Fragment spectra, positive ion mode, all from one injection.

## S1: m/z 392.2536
strong (>30%): 57.0705 [C4H9+] 94.0653 [C6H8N+] 308.1958 [C16H26N3O3+ (loss of C5H8O)] 374.2427 [C21H32N3O3+ (loss of H2O)] 392.2532 [C21H34N3O4+ (precursor)]
medium (5-30%): 149.0228 [C8H5O3+] 207.1120 [C11H15N2O2+ (loss of C10H19NO2)]
weak (<5%): 63.9631 64.9585 150.0267 224.1381 [C11H18N3O2+ (loss of C10H16O2)] 235.1076 259.7469 340.0428 388.0102
What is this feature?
Ion C21H34N3O4+, likely [M+H]+ of C21H33N3O4; structure open. Retention time: 854 s.
Candidates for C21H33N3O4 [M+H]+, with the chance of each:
- CC(C)(C)C(=O)Nc1cc(NC(=O)C(C)(C)C)c(O)c(NC(=O)C(C)(C)C)c1 (in silico) (19%)
- other (81%)

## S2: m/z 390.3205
strong (>30%): 132.0653 [C5H10NO3+] 390.3204 [C21H44NO5+ (precursor)]
medium (5-30%): 86.0603 [C4H8NO+] 88.0759 [C4H10NO+] 90.0551 [C3H8NO2+] 102.0551 [C4H8NO2+] 326.3041 [C20H40NO2+ (loss of CH2O2 + H2O)] 344.3149 [C20H42NO3+ (loss of CH2O2)] 354.2985 372.3100 [C21H42NO4+ (loss of H2O)]
weak (<5%): 58.0656 [C3H8N+] 74.0602 104.0706 [C4H10NO2+] 116.0704 128.0703 146.0808 282.2786 296.2953 308.2946 [C20H38NO+ (loss of CH6O4)] 324.2880 336.2882
What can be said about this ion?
Ion C21H44NO5+, likely [M+H]+ of C21H43NO5; structure open. Retention time: 863 s.
Candidates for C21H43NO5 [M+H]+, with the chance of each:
- CCCCCCCCCCCCCCC(O)C(O)C(CO)NC(C)C(=O)O (in silico) (18%)
- other (82%)

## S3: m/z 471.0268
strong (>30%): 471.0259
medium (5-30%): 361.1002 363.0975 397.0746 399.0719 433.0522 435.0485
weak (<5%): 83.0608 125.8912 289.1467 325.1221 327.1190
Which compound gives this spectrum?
Unassigned. Retention time: 805 s.

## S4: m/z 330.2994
strong (>30%): 74.0604 [C3H8NO+] 330.2992 [C19H40NO3+ (precursor)]
medium (5-30%): 312.2887 [C19H38NO2+ (loss of H2O)]
weak (<5%): 88.0760 [C4H10NO+] 95.0857 294.2784 [C19H36NO+ (loss of 2 H2O)]
Best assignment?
Composition C19H40NO3+; not identified further. Retention time: 810 s.

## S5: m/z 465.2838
strong (>30%): 177.0541 [C10H9O3+] 195.0646 [C10H11O4+]
medium (5-30%): 69.0701 [C5H9+] 83.0854 [C6H11+] 97.1016 [C7H13+] 163.0385 [C9H7O3+] 217.1940 [C16H25+] 235.2050 [C16H27O+] 253.2146 271.2262 [C16H31O3+ (loss of C10H10O4)] 335.1539 349.1693
weak (<5%): 60.0069 63.0292 81.0703 [C6H9+] 111.1170 [C8H15+] 115.0042 135.1170 [C10H15+] 145.0280 [C9H5O2+] 158.1939 167.9883 184.9352 191.0732 204.9376
What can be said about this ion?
Ion C26H41O7+, likely [M+H]+ of C26H40O7; structure open. Retention time: 808 s.
Candidates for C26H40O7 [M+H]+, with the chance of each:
- COc1cc(C=CC(=O)OC(CCCCCCO)CCCCCCCCC(=O)O)ccc1O (in silico) (9%)
- COc1cc(C=CC(=O)OCCCCCCC(O)CCCCCCCCC(=O)O)ccc1O (in silico) (3%)
- other (88%)

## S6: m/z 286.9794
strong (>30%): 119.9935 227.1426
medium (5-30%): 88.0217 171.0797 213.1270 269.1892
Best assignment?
Not annotated. Retention time: 840 s.

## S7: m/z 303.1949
strong (>30%): 85.0651 [C5H9O+] 257.1892 [C18H25O+ (loss of CH2O2)] 285.1842 [C19H25O2+ (loss of H2O)] 303.1946 [C19H27O3+ (precursor)]
medium (5-30%): 95.0857 [C7H11+] 107.0855 [C8H11+ (loss of C11H16O3)] 109.1011 [C8H13+ (loss of C11H14O3)] 113.0962 [C7H13O+ (loss of C12H14O2)] 121.1011 [C9H13+ (loss of C10H14O3)] 133.1006 [C10H13+ (loss of C9H14O3)] 149.0959 [C10H13O+ (loss of C9H14O2)] 161.0957 [C11H13O+ (loss of C8H14O2)] 219.1372 [C14H19O2+ (loss of C5H8O)] 221.1164 [C13H17O3+ (loss of C6H10)] 225.1631 [C17H21+ (loss of C2H6O3)] 227.1431 [C16H19O+ (loss of C3H8O2)] 239.1780 243.1732 [C17H23O+ (loss of C2H4O2)] 275.1996 [C18H27O2+ (loss of CO)]
weak (<5%): 93.0699 [C7H9+] 119.0858 [C9H11+ (loss of C10H16O3)] 125.0231 [C6H5O3+ (loss of C13H22)] 135.0798 [C9H11O+ (loss of C10H16O2)] 135.1164 [C10H15+ (loss of C9H12O3)] 143.0849 [C11H11+ (loss of C8H16O3)] 179.1063 [C11H15O2+ (loss of C8H12O)] 183.1162 [C14H15+ (loss of C5H12O3)] 189.0907 [C12H13O2+ (loss of C7H14O)] 197.1323 [C15H17+ (loss of C4H10O3)] 199.1478 [C15H19+ (loss of C4H8O3)] 219.1019 [C13H15O3+ (loss of C6H12)] 241.1573 256.8875 267.1734 [C19H23O+ (loss of 2 H2O)] 280.8668 285.1524
What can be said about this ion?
Composition C19H27O3+; not identified further. Retention time: 826 s.

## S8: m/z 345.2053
strong (>30%): 345.2048 [C21H29O4+ (precursor)]
medium (5-30%): 203.1063 [C13H15O2+ (loss of C8H14O2)] 243.1730 [C17H23O+ (loss of C4H6O3)] 267.1731 [C19H23O+ (loss of C2H6O3)] 285.1841 [C19H25O2+ (loss of C2H4O2)] 328.2043
weak (<5%): 53.0264 85.0649 [C5H9O+] 89.0598 90.0632 96.9953 133.0856 134.0891 136.9341 215.1075 225.1268 [C16H17O+ (loss of C5H12O3)] 229.1236 243.1379 [C16H19O2+ (loss of C5H10O2)] 266.1337 327.1932
Which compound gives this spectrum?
Ion C21H29O4+, likely [M+H]+ of C21H28O4; structure open. Likely class: Prenol lipids. Retention time: 805 s.
Candidates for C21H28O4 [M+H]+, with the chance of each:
- COC(=O)C1(C)CCCC2(C)c3cc(OC)c(C(C)=O)cc3CCC12 (15%)
- COC(=O)C12CCCC(C)(C)C1CC=C1C=C(C(C)C)C(=O)C(O)=C12 (14%)
- COC(=O)C1(C)CCCC2(C)c3ccc(C(C)C)cc3C(=O)C(O)C12 (13%)
- Methyl 15-hydroxy-7-oxodehydroabietate, COC(=O)C1(C)CCCC2(C)c3ccc(C(C)(C)O)cc3C(=O)CC12 (6%)
- COC(=O)C1(C)CCCC2(C)c3ccc(C(C)C)cc3OC(=O)CC12 (5%)
- other (47%)

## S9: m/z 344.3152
strong (>30%): 344.3148 [C20H42NO3+ (precursor)]
medium (5-30%): 58.0657 [C3H8N+] 88.0759 [C4H10NO+] 89.0600 326.3042 [C20H40NO2+ (loss of H2O)] 327.2004
weak (<5%): 81.0703 95.0853 102.0915 [C5H12NO+] 133.0859 177.1119 308.2928
What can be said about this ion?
Composition C20H42NO3+; not identified further. Retention time: 824 s.

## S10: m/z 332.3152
strong (>30%): 74.0604 [C3H8NO+] 332.3148 [C19H42NO3+ (precursor)]
medium (5-30%): 314.3041 [C19H40NO2+ (loss of H2O)]
weak (<5%): 88.0759 [C4H10NO+] 296.2943 [C19H38NO+ (loss of 2 H2O)]
Annotation?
Ion C19H42NO3+, likely [M+H]+ of C19H41NO3; structure open. Retention time: 851 s.
Candidates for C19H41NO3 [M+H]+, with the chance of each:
- 2-(methylamino)octadecane-1,3,4-triol, CCCCCCCCCCCCCCC(O)C(O)C(CO)NC (16%)
- other (84%)

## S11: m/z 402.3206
strong (>30%): 146.0807 [C6H12NO3+] 402.3203 [C22H44NO5+ (precursor)]
medium (5-30%): 58.0657 [C3H8N+] 86.0603 [C4H8NO+] 88.0758 [C4H10NO+] 100.0758 [C5H10NO+] 102.0914 [C5H12NO+] 104.0706 [C4H10NO2+] 116.0704 [C5H10NO2+] 356.3157 [C21H42NO3+ (loss of CH2O2)] 384.3088
weak (<5%): 67.0545 70.0656 72.0811 74.0603 81.0701 95.0857 [C7H11+] 118.0860 [C5H12NO2+] 130.0863 144.0651 312.1370 338.3039 366.2967
What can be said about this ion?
Composition C22H44NO5+; not identified further. Retention time: 844 s.

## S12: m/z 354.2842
strong (>30%): 103.0754 [C5H11O2+]
medium (5-30%): 59.0497 [C3H7O+] 87.0443 [C4H7O2+] 175.1324 [C9H19O3+ (loss of C8H21NO3)] 354.2838 [C17H40NO6+ (precursor)]
weak (<5%): 101.0962 119.0702 [C5H11O3+] 121.0855 163.1324 [C8H19O3+ (loss of C9H21NO3)]
Which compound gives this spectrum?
Ion C17H40NO6+, likely [M+NH4]+ of C17H36O6; structure open. Likely class: Organooxygen compounds. Retention time: 845 s.
Candidates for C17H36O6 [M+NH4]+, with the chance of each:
- CCCCOCCOCCOCOCCOCCOCCCC (42%)
- other (58%)

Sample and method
Source: Solanum asperum
MS platform: Q Exactive Plus
Preparation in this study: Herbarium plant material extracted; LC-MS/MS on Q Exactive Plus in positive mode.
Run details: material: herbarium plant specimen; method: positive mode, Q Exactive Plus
Project: RFA Herbarium Solanum samples 2018
